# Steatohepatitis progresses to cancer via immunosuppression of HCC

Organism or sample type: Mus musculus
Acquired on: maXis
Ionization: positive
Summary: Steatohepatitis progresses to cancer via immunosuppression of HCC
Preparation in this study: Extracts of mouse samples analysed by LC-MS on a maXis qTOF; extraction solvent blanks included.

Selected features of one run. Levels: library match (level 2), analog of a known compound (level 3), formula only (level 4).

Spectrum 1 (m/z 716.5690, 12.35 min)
ions = [(264.266, 100, "C18H34N+"), (698.558, 99), (536.503, 70, "C34H66NO3+"), (699.559, 53), (537.504, 24), (518.493, 21, "C34H64NO2+"), (184.071, 16), (282.277, 16, "C18H36NO+"), (252.266, 16, "C17H34N+"), (265.267, 15), (700.561, 8), (716.561, 8, "precursor"), (520.509, 7, "C34H66NO2+"), (506.487, 7, "C33H64NO2+"), (266.276, 6), (554.509, 5, "C34H68NO4+"), (257.216, 5), (253.268, 5)]
Interpretation: Ion C40H78NO9+, likely [M+H]+ of C40H77NO9; structure open. Likely class: Sphingolipids. Confidence 0.95.

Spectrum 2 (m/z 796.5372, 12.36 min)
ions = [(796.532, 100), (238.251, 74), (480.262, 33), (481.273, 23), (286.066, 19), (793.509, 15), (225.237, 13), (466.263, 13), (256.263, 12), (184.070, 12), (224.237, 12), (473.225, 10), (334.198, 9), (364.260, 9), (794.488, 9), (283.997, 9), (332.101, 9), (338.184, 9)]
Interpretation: Not annotated.

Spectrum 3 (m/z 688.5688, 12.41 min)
ions = [(526.517, 100, "C33H68NO3+"), (508.507, 37, "C33H66NO2+"), (527.522, 33), (509.512, 11), (284.290, 10, "C18H38NO+"), (685.508, 8), (270.276, 7, "C17H36NO+"), (685.427, 7), (688.560, 6, "precursor"), (266.281, 6, "C18H36N+"), (510.511, 5), (252.262, 5), (547.479, 5), (184.073, 4, "C12H10NO+"), (302.294, 4), (242.258, 4), (256.263, 4), (528.535, 4)]
Interpretation: Ion C39H78NO8+, likely [M+H]+ of C39H77NO8; structure open. Confidence 0.93.

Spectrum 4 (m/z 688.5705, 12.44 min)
ions = [(526.518, 100, "C33H68NO3+"), (527.521, 41), (508.509, 37, "C33H66NO2+"), (509.514, 19), (688.572, 14, "precursor"), (284.295, 12, "C18H38NO+"), (242.247, 8, "C15H32NO+"), (270.278, 7, "C17H36NO+"), (184.075, 7, "C12H10NO+"), (266.280, 6, "C18H36N+"), (256.263, 5, "C16H34NO+"), (685.505, 5), (528.542, 5, "C37H70N+"), (302.302, 4, "C18H40NO2+"), (547.476, 4), (491.500, 3), (528.519, 3), (685.462, 3)]
Interpretation: Ion C39H78NO8+, likely [M+H]+ of C39H77NO8; structure open. Likely class: Sphingolipids. Confidence 0.95.

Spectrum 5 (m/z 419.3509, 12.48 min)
ions = [(419.351, 100, "precursor"), (153.053, 64, "C8H9O3+"), (154.055, 6), (141.052, 4), (125.056, 3), (167.063, 1), (125.132, 1), (398.398, 1), (264.245, 1), (347.863, 1), (394.999, 1), (97.101, 1), (339.182, 1), (417.337, 1)]
Interpretation: Ion C27H47O3+, likely [M+H]+ of C27H46O3; structure open. Confidence 0.91.
Chance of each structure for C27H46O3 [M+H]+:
  CCCCCCCCCCCCCCCCCCCCC1=CC(=O)C=C(OC)C1=O (in silico) (8%)
  COc1c(O)cc(O)cc1CCC(C)CCCC(C)CCCC(C)CCC=C(C)C (4%)
  none of these (88%)

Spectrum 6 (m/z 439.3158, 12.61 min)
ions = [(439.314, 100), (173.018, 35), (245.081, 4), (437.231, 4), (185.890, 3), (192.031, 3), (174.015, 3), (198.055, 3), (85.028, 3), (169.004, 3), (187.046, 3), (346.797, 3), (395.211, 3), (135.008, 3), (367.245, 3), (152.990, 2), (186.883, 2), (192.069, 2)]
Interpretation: Unknown.

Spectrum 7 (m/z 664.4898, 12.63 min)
ions = [(523.469, 100, "C33H63O4+"), (524.475, 41), (664.488, 35, "precursor"), (522.522, 11, "C34H68NO2+"), (268.258, 10), (123.113, 8), (83.086, 7, "C6H11+"), (661.487, 7), (195.140, 5), (662.462, 5), (469.323, 5, "C23H50O7P+"), (662.338, 5), (299.262, 4), (353.295, 4), (281.231, 4), (525.454, 4), (435.126, 4), (160.912, 4)]
Interpretation: PE 30:0, C35H70NO8P, [M+H]+; phosphatidylethanolamine by its class-specific fragments.

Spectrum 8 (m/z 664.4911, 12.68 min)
ions = [(523.470, 100, "C33H63O4+"), (524.473, 38), (664.490, 37, "precursor"), (525.474, 6), (299.256, 5, "C18H35O3+"), (522.522, 4, "C34H68NO2+"), (520.500, 4), (523.529, 4), (522.478, 3), (526.478, 3), (661.542, 3), (440.270, 3), (137.132, 2), (268.258, 2), (662.482, 2), (87.043, 2), (388.254, 2), (661.468, 2)]
Interpretation: [M+H]+ of PE 30:0, C35H70NO8P (rule-based lipid annotation). Only the total of carbons and double bonds is known.

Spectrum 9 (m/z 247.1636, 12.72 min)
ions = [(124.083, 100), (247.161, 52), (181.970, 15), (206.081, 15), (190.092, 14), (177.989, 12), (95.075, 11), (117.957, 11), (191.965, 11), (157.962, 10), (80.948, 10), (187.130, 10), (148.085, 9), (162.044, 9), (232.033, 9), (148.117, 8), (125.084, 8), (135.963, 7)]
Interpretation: No confident match or formula.

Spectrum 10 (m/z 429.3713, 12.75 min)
ions = [(429.371, 100, "precursor"), (165.088, 25, "C10H13O2+"), (177.089, 5, "C11H13O2+"), (163.108, 4), (149.093, 4, "C10H13O+"), (205.121, 3, "C13H17O2+"), (191.105, 3, "C12H15O2+"), (166.088, 3), (427.300, 3), (179.105, 2, "C11H15O2+"), (187.109, 2, "C13H15O+"), (219.133, 2), (303.223, 2), (176.081, 2), (137.093, 2), (177.123, 1), (167.100, 1), (178.091, 1)]
Interpretation: Composition C29H49O2+; not identified further. Likely class: Prenol lipids. Confidence 0.98.
Chance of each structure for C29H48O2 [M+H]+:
  Cc1c(C)c2c(c(C)c1O)CCC(C)(C=CCC(C)CCCC(C)CCCC(C)C)O2 (26%)
  none of these (74%)

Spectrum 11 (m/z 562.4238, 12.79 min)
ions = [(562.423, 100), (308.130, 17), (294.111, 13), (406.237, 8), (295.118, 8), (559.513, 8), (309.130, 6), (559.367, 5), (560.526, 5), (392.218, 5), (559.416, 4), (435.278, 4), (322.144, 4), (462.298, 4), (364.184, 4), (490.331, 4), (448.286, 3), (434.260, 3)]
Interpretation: Unknown.

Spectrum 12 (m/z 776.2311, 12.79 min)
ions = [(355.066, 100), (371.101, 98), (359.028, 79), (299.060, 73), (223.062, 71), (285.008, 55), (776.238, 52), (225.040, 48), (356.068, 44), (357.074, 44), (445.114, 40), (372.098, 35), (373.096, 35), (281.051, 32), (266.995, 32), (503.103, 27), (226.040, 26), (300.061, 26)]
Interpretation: Not annotated.

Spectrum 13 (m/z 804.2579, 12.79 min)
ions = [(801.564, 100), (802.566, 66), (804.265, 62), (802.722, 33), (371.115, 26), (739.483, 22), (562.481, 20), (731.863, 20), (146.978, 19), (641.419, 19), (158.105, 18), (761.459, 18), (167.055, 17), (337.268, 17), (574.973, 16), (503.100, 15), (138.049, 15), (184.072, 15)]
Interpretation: Not annotated.

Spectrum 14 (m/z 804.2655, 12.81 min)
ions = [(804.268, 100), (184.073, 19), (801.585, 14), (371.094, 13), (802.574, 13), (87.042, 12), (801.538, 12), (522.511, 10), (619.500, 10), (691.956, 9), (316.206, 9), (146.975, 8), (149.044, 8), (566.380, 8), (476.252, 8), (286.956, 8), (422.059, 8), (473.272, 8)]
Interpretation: Not annotated.

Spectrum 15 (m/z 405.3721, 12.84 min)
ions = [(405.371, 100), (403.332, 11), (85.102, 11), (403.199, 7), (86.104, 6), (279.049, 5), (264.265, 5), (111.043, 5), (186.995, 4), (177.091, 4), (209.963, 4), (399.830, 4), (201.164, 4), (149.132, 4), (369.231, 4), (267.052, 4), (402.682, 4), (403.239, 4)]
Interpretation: No confident match or formula.

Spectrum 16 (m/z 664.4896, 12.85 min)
ions = [(523.473, 100), (664.495, 83), (524.476, 48), (576.460, 22, "C35H62NO5+ (loss of H9O3P)"), (594.507, 17), (299.256, 15, "C18H35O3+"), (645.475, 15), (522.520, 14, "C34H68NO2+"), (661.497, 13), (403.255, 13, "C21H40O5P+"), (421.268, 12, "C21H42O6P+"), (662.453, 11), (523.417, 11), (595.507, 11), (268.259, 9, "C17H34NO+"), (334.232, 6), (346.236, 6, "C21H32NO3+"), (661.454, 6)]
Interpretation: Fragments are those of a phosphatidylethanolamine. Mass fits PE 30:0, C35H70NO8P, as [M+H]+.

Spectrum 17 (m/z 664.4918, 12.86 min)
ions = [(664.492, 100, "precursor"), (523.470, 83, "C33H63O4+"), (524.473, 38), (576.468, 16, "C32H67NO5P+ (loss of C3H4O3)"), (421.260, 6), (577.452, 5, "C32H66O6P+ (loss of C3H5NO2)"), (601.488, 5), (225.225, 5), (646.482, 5), (299.259, 4), (524.324, 4), (422.255, 4), (435.282, 4, "C22H44O6P+"), (486.967, 4), (522.334, 3), (522.523, 3, "C34H68NO2+"), (269.266, 3), (578.304, 3)]
Interpretation: Level 3: PE 30:0 | C35H70NO8P | [M+H]+.

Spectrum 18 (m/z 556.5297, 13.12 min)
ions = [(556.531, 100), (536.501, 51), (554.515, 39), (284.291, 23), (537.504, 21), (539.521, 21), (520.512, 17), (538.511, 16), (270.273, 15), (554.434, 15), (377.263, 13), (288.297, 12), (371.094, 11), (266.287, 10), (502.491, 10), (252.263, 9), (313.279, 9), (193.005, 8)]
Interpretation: Not annotated.

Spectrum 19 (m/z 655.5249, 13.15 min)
ions = [(655.524, 100, "precursor"), (308.255, 96, "C19H34NO2+"), (637.516, 51), (280.263, 43, "C18H34NO+"), (145.058, 38, "C5H9N2O3+"), (330.258, 36, "C18H36NO4+"), (395.286, 34, "C22H39N2O4+"), (326.265, 32, "C19H36NO3+"), (638.525, 30), (309.260, 30), (106.049, 25, "C3H8NO3+"), (413.301, 23, "C22H41N2O5+"), (251.234, 23, "C17H31O+"), (280.226, 19, "C17H30NO2+"), (121.098, 16), (551.492, 15), (550.482, 13, "C34H64NO4+"), (431.303, 12, "C22H43N2O6+")]
Interpretation: Ion C37H71N2O7+, likely [M+H]+ of C37H70N2O7; structure open. Confidence 0.95.
Chance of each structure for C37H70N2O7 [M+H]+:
  CC(C)CCCCCCCCCCCC(=O)OC(CCCCCCCCCCCC(C)C)CC(=O)NCC(=O)NC(CO)C(=O)O (49%)
  NAGlySer 15:0/17:0, CCCCCCCCCCCCCCC(=O)OC(CCCCCCCC)CCCCCCCC(=O)NCC(=O)NC(CO)C(=O)O (5%)
  none of these (46%)

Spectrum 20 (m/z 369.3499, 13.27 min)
ions = [(369.350, 100, "precursor"), (161.130, 15, "C12H17+"), (147.114, 14, "C11H15+"), (119.084, 9, "C9H11+"), (243.209, 8, "C18H27+"), (175.144, 7), (135.113, 6), (109.101, 6, "C8H13+"), (123.115, 5, "C9H15+"), (149.131, 5, "C11H17+"), (133.098, 4), (257.224, 4, "C19H29+"), (93.069, 3, "C7H9+"), (121.102, 3), (247.240, 3, "C18H31+"), (159.113, 3), (81.071, 3, "C6H9+"), (229.191, 3, "C17H25+")]
Interpretation: Composition C27H45+; not identified further. Likely class: Steroids and steroid derivatives. Confidence 1.00.

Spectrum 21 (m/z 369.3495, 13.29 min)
ions = [(369.348, 100, "precursor"), (161.130, 14, "C12H17+"), (147.114, 13, "C11H15+"), (109.100, 8, "C8H13+"), (135.113, 7), (243.211, 5, "C18H27+"), (259.241, 4, "C19H31+"), (95.085, 4, "C7H11+"), (105.067, 4), (97.102, 3), (175.149, 3), (123.115, 3, "C9H15+"), (149.131, 3, "C11H17+"), (189.163, 3, "C14H21+"), (133.098, 3), (229.194, 3, "C17H25+"), (257.222, 3, "C19H29+"), (93.071, 3)]
Interpretation: Composition C27H45+; not identified further. Likely class: Steroids and steroid derivatives. Confidence 1.00.

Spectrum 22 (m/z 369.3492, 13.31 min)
ions = [(369.349, 100, "precursor"), (147.115, 14, "C11H15+"), (161.131, 12, "C12H17+"), (135.116, 6, "C10H15+"), (215.176, 6, "C16H23+"), (149.131, 6, "C11H17+"), (159.117, 5, "C12H15+"), (175.146, 5, "C13H19+"), (119.085, 4, "C9H11+"), (287.272, 4, "C21H35+ (loss of C6H10)"), (217.193, 4, "C16H25+"), (123.114, 4, "C9H15+"), (229.192, 3, "C17H25+"), (133.103, 3), (193.195, 3, "C14H25+"), (121.099, 3, "C9H13+"), (97.099, 3, "C7H13+"), (165.162, 3, "C12H21+")]
Interpretation: Composition C27H45+; not identified further. Confidence 1.00.

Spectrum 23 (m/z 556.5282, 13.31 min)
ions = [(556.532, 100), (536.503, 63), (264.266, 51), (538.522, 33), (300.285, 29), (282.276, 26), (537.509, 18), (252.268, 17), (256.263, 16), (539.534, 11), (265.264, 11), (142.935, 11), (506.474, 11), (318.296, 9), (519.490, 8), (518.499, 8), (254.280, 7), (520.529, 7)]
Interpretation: Unassigned.

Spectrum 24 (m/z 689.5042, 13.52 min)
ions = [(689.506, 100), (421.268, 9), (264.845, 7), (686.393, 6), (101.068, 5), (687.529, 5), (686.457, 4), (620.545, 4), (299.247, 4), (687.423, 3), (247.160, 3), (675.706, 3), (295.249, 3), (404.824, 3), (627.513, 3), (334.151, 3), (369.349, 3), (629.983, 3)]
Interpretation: No confident match or formula.

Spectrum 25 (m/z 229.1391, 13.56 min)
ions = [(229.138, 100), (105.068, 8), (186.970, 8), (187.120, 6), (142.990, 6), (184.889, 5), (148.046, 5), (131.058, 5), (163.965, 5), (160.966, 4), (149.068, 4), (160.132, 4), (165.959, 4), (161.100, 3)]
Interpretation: No annotation.

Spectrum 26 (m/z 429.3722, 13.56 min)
ions = [(429.372, 100, "precursor"), (165.089, 88, "C10H13O2+"), (177.090, 17, "C11H13O2+"), (427.294, 13), (164.081, 13), (149.097, 12), (163.111, 11, "C11H15O+"), (205.118, 10, "C13H17O2+"), (136.092, 10), (303.229, 7, "C20H31O2+"), (191.103, 6, "C12H15O2+"), (427.339, 6), (247.925, 5), (346.287, 5), (174.103, 5), (219.136, 5, "C14H19O2+"), (233.160, 4), (164.117, 4)]
Interpretation: Composition C29H49O2+; not identified further. Confidence 0.96.

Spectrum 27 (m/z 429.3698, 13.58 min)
ions = [(429.371, 100, "precursor"), (165.088, 52, "C10H13O2+"), (427.302, 10), (164.081, 9), (205.120, 9, "C13H17O2+"), (163.109, 6), (243.803, 5), (177.095, 5), (247.165, 4, "C16H23O2+"), (149.092, 4), (95.084, 4, "C7H11+"), (167.092, 3), (85.100, 3, "C6H13+"), (175.108, 3, "C12H15O+"), (166.088, 3), (201.126, 3, "C14H17O+"), (233.139, 2), (83.083, 2, "C6H11+")]
Interpretation: Composition C29H49O2+; not identified further. Confidence 0.97.

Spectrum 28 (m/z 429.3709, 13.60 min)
ions = [(429.370, 100, "precursor"), (165.089, 44, "C10H13O2+"), (164.080, 8), (163.114, 6), (427.299, 6), (177.087, 6), (427.358, 5), (173.132, 4, "C13H17+"), (205.121, 4, "C13H17O2+"), (166.095, 4), (187.114, 3), (149.095, 3, "C10H13O+"), (145.104, 3), (201.121, 2), (109.097, 2), (207.123, 2), (162.069, 2), (255.120, 2)]
Interpretation: Composition C29H49O2+; not identified further. Confidence 0.98.

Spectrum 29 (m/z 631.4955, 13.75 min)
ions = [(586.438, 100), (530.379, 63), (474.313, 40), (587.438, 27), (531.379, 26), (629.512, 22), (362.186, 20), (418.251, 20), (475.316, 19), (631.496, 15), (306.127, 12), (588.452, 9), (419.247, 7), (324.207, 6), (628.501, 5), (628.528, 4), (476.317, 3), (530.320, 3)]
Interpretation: Not annotated.

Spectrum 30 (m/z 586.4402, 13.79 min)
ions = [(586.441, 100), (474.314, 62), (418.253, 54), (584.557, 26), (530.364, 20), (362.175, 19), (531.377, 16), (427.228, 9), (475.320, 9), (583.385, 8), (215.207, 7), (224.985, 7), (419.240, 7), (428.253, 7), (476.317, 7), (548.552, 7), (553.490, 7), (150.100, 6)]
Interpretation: Unknown.

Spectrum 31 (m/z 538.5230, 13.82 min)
ions = [(264.266, 100, "C18H34N+"), (520.506, 88, "C34H66NO2+ (loss of H2O)"), (265.269, 28), (521.512, 26), (282.278, 20, "C18H36NO+"), (252.269, 17, "C17H34N+"), (502.504, 9), (283.281, 9), (520.437, 5), (280.263, 3, "C18H34NO+"), (503.512, 3), (233.782, 3), (253.275, 3), (264.201, 3), (142.931, 2), (490.500, 2), (520.175, 2), (535.395, 2)]
Interpretation: Cer 18:1;O2/16:0, C34H67NO3, [M+H]+ (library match).

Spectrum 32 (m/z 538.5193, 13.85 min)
ions = [(264.266, 100, "C18H34N+"), (520.508, 83, "C34H66NO2+ (loss of H2O)"), (282.279, 21, "C18H36NO+"), (521.512, 21), (265.273, 17), (252.267, 10, "C17H34N+"), (502.503, 6), (522.513, 5), (283.281, 3), (256.260, 3), (490.499, 3), (503.498, 2), (538.516, 2, "precursor"), (79.056, 2), (121.100, 1), (150.136, 1), (253.271, 1), (254.273, 1)]
Interpretation: Fragments are those of a ceramide. Mass fits Cer 18:1;O2/16:0, C34H67NO3, as [M+H]+.
